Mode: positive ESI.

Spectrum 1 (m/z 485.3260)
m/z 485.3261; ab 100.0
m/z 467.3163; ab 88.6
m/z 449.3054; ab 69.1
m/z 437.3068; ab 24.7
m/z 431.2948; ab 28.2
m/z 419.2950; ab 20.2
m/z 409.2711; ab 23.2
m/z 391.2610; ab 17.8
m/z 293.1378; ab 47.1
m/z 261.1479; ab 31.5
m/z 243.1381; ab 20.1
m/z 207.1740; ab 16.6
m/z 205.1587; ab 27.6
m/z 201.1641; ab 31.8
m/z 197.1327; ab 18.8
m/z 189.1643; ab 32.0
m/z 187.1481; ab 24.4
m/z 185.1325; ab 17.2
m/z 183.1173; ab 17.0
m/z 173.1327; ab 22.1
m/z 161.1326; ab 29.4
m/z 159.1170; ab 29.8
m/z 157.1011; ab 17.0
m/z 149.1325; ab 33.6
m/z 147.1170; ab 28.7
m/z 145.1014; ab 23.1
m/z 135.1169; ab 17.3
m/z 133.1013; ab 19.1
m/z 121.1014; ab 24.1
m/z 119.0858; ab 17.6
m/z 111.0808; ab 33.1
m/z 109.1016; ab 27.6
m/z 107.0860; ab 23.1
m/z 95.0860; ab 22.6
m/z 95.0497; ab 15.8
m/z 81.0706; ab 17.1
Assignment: Ion formula C30H45O5+; adduct and structure open. Confidence 1.00. Elutes at 7.4 min.
Fragment ions: 485.3261 C30H45O5+ (precursor); 467.3163 C30H43O4+ (H2O lost); 449.3054 C30H41O3+ (2 H2O lost); 437.3068 C29H41O3+ (CH4O2 lost); 431.2948 C30H39O2+ (3 H2O lost); 419.2950 C29H39O2+ (CH6O3 lost); 293.1378 C16H21O5+; 261.1479 C16H21O3+; 243.1381 C16H19O2+; 207.1740 C14H23O+; 197.1327 C15H17+; 185.1325 C14H17+; 183.1173 C14H15+; 157.1011 C12H13+; 145.1014 C11H13+; 135.1169 C10H15+; 119.0858 C9H11+; 111.0808 C7H11O+; 109.1016 C8H13+; 107.0860 C8H11+; 95.0860 C7H11+; 95.0497 C6H7O+; 81.0706 C6H9+

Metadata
Species: Jeffersonia diphylla
Acquired on: Orbitrap Fusion
Study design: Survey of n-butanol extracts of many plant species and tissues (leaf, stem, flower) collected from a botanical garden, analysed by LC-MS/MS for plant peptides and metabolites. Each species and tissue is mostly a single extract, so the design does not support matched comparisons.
Setting: botanical garden, adult live plants
Material: leaf
Dataset: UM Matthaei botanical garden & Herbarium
Tags: Plant peptides
